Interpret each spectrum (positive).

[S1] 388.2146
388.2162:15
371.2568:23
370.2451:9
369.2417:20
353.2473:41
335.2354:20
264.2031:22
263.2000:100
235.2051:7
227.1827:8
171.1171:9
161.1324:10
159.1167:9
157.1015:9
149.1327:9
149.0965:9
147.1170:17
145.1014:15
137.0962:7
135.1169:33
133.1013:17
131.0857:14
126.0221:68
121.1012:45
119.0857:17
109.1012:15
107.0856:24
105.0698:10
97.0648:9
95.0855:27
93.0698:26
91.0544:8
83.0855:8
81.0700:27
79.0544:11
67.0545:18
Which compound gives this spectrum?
Tentative composition C19H34NO5S+. Observed at 270 s.
Fragment ions: 388.2162 precursor; 263.2000 C17H27O2+; 235.2051 C16H27O+; 227.1827 C14H27S+; 171.1171 C13H15+; 161.1324 C12H17+; 159.1167 C12H15+; 157.1015 C12H13+; 149.1327 C11H17+; 149.0965 C10H13O+; 147.1170 C11H15+; 145.1014 C11H13+; 137.0962 C9H13O+; 135.1169 C10H15+; 133.1013 C10H13+; 131.0857 C10H11+; 126.0221 C2H8NO3S+; 121.1012 C9H13+; 119.0857 C9H11+; 109.1012 C8H13+; 107.0856 C8H11+; 105.0698 C8H9+; 97.0648 C6H9O+; 95.0855 C7H11+; 93.0698 C7H9+; 91.0544 C7H7+; 83.0855 C6H11+; 81.0700 C6H9+; 79.0544 C6H7+; 67.0545 C5H7+

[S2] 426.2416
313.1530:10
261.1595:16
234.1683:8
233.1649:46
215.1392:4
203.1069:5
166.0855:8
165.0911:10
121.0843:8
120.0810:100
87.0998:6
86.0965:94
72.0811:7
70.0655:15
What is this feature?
C24H32N3O4+; most likely C24H31N3O4 as [M+H]+. No structure assigned. Likely class: Polypeptides. Observed at 182 s.
Fragment ions: 313.1530 C18H21N2O3+; 261.1595 C15H21N2O2+; 233.1649 C14H21N2O+; 215.1392 C10H19N2O3+; 203.1069 C13H15O2+; 166.0855 C9H12NO2+; 165.0911 C10H13O2+; 120.0810 C8H10N+; 86.0965 C5H12N+; 72.0811 C4H10N+; 70.0655 C4H8N+
Possible structures for C24H31N3O4 [M+H]+ (probability): 44% Ile-Phe-Phe, CCC(C)C(N)C(=O)NC(Cc1ccccc1)C(=O)NC(Cc1ccccc1)C(=O)O; 9% Leu-Phe-Phe, CC(C)CC(N)C(=O)NC(Cc1ccccc1)C(=O)NC(Cc1ccccc1)C(=O)O; 47% none of these

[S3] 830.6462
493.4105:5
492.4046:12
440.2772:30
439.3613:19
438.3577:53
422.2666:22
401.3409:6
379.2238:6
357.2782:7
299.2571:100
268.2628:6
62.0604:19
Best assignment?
No annotation. Observed at 302 s.

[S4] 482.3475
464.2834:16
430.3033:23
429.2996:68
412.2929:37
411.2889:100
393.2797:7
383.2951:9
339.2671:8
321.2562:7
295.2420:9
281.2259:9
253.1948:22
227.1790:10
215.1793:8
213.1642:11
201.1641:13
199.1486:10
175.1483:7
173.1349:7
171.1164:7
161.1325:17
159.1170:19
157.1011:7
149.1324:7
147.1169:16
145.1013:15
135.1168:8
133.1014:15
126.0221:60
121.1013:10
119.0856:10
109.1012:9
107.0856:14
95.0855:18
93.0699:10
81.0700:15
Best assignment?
C27H48NO6+; most likely C27H44O6 as [M+NH4]+. No structure assigned. Likely class: Steroids and steroid derivatives. Observed at 280 s.
Fragment ions: 429.2996 C27H41O4+; 411.2889 C27H39O3+; 393.2797 C27H37O2+; 383.2951 C26H39O2+; 339.2671 C24H35O+; 321.2562 C24H33+; 253.1948 C19H25+; 227.1790 C17H23+; 215.1793 C16H23+; 213.1642 C16H21+; 201.1641 C15H21+; 199.1486 C15H19+; 175.1483 C13H19+; 171.1164 C13H15+; 161.1325 C12H17+; 159.1170 C12H15+; 157.1011 C12H13+; 149.1324 C11H17+; 147.1169 C11H15+; 145.1013 C11H13+; 135.1168 C10H15+; 133.1014 C10H13+; 121.1013 C9H13+; 119.0856 C9H11+; 109.1012 C8H13+; 107.0856 C8H11+; 95.0855 C7H11+; 93.0699 C7H9+; 81.0700 C6H9+

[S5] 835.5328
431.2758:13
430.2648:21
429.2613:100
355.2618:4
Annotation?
Tentative composition C48H76NaO10+. Likely class: Steroids and steroid derivatives. Observed at 246 s.

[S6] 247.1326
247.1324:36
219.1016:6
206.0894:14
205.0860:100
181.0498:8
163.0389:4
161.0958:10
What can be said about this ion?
Ion formula C15H19O3+; adduct and structure open. Observed at 205 s.
Fragment ions: 247.1324 precursor; 219.1016 C13H15O3+; 205.0860 C12H13O3+; 163.0389 C9H7O3+; 161.0958 C11H13O+

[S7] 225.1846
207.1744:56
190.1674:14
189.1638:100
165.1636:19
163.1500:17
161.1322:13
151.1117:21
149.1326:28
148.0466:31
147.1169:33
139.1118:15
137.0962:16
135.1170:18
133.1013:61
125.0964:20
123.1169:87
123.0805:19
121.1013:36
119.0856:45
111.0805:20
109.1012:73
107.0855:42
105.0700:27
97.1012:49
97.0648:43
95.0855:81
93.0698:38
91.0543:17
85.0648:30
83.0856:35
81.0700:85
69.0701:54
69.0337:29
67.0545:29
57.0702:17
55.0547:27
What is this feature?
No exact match. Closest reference: 12-Hydroxy lauric acid, O=C(O)CCCCCCCCCCCO ([M+H-H2O]+ 199.1693), shifted by +26.0157 (+C2H2). That gives C14H25O2+. Most simply C2H2 more (two carbons and a double bond), position undetermined. The scaffold is a hypothesis. Observed at 281 s.
Fragment ions: 207.1744 C14H23O+; 189.1638 C14H21+; 165.1636 C12H21+; 161.1322 C12H17+; 151.1117 C10H15O+; 149.1326 C11H17+; 147.1169 C11H15+; 139.1118 C9H15O+; 137.0962 C9H13O+; 135.1170 C10H15+; 125.0964 C8H13O+; 123.1169 C9H15+; 123.0805 C8H11O+; 121.1013 C9H13+; 119.0856 C9H11+; 111.0805 C7H11O+; 109.1012 C8H13+; 107.0855 C8H11+; 105.0700 C8H9+; 97.1012 C7H13+; 97.0648 C6H9O+; 95.0855 C7H11+; 93.0698 C7H9+; 91.0543 C7H7+; 85.0648 C5H9O+; 83.0856 C6H11+; 81.0700 C6H9+; 69.0701 C5H9+; 69.0337 C4H5O+; 67.0545 C5H7+; 57.0702 C4H9+; 55.0547 C4H7+

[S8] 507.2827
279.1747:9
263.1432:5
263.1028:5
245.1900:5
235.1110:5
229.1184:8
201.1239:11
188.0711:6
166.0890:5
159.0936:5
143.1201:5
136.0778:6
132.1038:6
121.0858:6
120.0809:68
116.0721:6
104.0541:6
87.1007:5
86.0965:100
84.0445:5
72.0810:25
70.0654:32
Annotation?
C25H39N4O7+; most likely C25H38N4O7 as [M+H]+. No structure assigned. Likely class: Polypeptides. Observed at 183 s.
Fragment ions: 279.1747 C20H23O+; 263.1432 C19H19O+; 263.1028 C13H15N2O4+; 245.1900 C17H25O+; 235.1110 C17H15O+; 229.1184 C10H17N2O4+; 201.1239 C9H17N2O3+; 188.0711 C11H10NO2+; 120.0809 C8H10N+; 86.0965 C5H12N+; 84.0445 C4H6NO+; 72.0810 C4H10N+; 70.0654 C4H8N+

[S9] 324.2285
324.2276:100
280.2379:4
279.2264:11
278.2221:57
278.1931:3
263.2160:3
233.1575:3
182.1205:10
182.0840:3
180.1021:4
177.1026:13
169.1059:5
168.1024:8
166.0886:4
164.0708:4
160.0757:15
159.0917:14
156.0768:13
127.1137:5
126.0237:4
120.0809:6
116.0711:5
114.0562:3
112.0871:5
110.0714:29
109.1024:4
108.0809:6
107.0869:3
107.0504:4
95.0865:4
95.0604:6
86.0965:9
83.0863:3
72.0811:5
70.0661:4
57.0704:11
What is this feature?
C17H30N3O3+; most likely C17H29N3O3 as [M+H]+. No structure assigned. Likely class: Carboxylic acids and derivatives. Observed at 180 s.
Fragment ions: 324.2276 precursor; 280.2379 C16H30N3O+; 278.2221 C16H28N3O+; 180.1021 C10H14NO2+; 177.1026 C10H13N2O+; 168.1024 C9H14NO2+; 164.0708 C9H10NO2+; 160.0757 C10H10NO+; 159.0917 C10H11N2+; 156.0768 C6H10N3O2+; 120.0809 C8H10N+; 116.0711 C5H10NO2+; 112.0871 C5H10N3+; 110.0714 C5H8N3+; 108.0809 C7H10N+; 95.0865 C7H11+; 95.0604 C5H7N2+; 86.0965 C5H12N+; 83.0863 C6H11+; 72.0811 C4H10N+; 70.0661 C4H8N+; 57.0704 C4H9+
Possible structures for C17H29N3O3 [M+H]+ (probability): 15% His-C11:0, CCCCCCCCCCC(=O)NC(Cc1ncc[nH]1)C(=O)O; 3% 3-(1H-imidazol-5-yl)-2-(undecanoylamino)propanoic acid, CCCCCCCCCCC(=O)NC(Cc1cnc[nH]1)C(=O)O (in silico); 82% none of these

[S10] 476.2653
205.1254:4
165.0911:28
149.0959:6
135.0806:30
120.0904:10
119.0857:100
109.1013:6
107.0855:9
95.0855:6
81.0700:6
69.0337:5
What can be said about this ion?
Formula only (level 4): C26H34O7, [M+NH4]+. Observed at 296 s.
Fragment ions: 165.0911 C10H13O2+; 149.0959 C10H13O+; 135.0806 C9H11O+; 119.0857 C9H11+; 109.1013 C8H13+; 107.0855 C8H11+; 95.0855 C7H11+; 81.0700 C6H9+; 69.0337 C4H5O+

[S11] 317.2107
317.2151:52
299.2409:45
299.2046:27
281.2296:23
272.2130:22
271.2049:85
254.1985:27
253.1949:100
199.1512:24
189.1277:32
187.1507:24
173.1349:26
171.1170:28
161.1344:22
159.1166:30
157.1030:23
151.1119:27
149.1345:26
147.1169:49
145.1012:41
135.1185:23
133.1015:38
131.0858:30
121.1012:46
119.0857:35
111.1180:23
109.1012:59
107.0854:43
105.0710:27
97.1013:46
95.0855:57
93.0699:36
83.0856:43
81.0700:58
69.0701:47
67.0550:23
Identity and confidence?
Tentative: 7-ethenyl-1,4a,7-trimethyl-6-oxo-2,3,4,8,8a,9,10,10a-octahydrophenanthrene-1-carboxylic acid (C20H28O3, [M+H]+), C=CC1(C)CC2CCC3C(C)(C(=O)O)CCCC3(C)C2=CC1=O, or a close isomer. Alternative with the same formula: 9-hydroxy-1,4a-dimethyl-7-propan-2-yl-2,3,4,9,10,10a-hexahydrophenanthrene-1-carboxylic acid (CC(C)c1ccc2c(c1)C(O)CC1C(C)(C(=O)O)CCCC21C). (Lipids and lipid-like molecules / Prenol lipids). Observed at 283 s.
Fragment ions: 271.2049 C19H27O+; 253.1949 C19H25+; 189.1277 C13H17O+; 171.1170 C13H15+; 159.1166 C12H15+; 147.1169 C11H15+; 145.1012 C11H13+; 133.1015 C10H13+; 131.0858 C10H11+; 121.1012 C9H13+; 119.0857 C9H11+; 109.1012 C8H13+; 107.0854 C8H11+; 105.0710 C8H9+; 95.0855 C7H11+; 93.0699 C7H9+; 81.0700 C6H9+; 69.0701 C5H9+; 67.0550 C5H7+

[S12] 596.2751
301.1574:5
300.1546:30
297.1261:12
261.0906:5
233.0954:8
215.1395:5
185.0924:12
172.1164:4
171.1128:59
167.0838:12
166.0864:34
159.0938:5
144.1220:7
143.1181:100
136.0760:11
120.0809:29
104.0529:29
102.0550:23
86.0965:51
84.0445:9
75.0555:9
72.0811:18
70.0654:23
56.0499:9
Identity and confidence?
C27H42N5O8S+; most likely C27H41N5O8S as [M+H]+. No structure assigned. Likely class: Polypeptides. Observed at 174 s.
Fragment ions: 215.1395 C10H19N2O3+; 185.0924 C8H13N2O3+; 171.1128 C8H15N2O2+; 166.0864 C9H12NO2+; 143.1181 C7H15N2O+; 136.0760 C8H10NO+; 120.0809 C8H10N+; 104.0529 C4H10NS+; 102.0550 C4H8NO2+; 86.0965 C5H12N+; 84.0445 C4H6NO+; 75.0555 C2H7N2O+; 72.0811 C4H10N+; 70.0654 C4H8N+; 56.0499 C3H6N+
Possible structures for C27H41N5O8S [M+H]+ (probability): 12% CCC(C)C(NC(=O)CN)C(=O)NC(CCC(=O)O)C(=O)NC(CCSC)C(=O)NC(Cc1ccccc1)C(=O)O (in silico); 88% none of these

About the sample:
Organism: Mus musculus
Instrument: Q-Exactive
Preparation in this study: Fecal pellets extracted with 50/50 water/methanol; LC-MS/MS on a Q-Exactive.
Setting: In chamber
Treatment: intermittent hypoxia (IHH)
Extract: 50/50 water/methanol
Material: feces
Genotype: LDLR knockout
Cage: 1
Medium: high-fat diet
Latitude and longitude as deposited: 32.84 N, 117.26 W
Time: collection 2
Dose: 8 weeks
Data set: Mouse Fecal Metabolites
Tags: Mouse, Fecal, Feces
Accession: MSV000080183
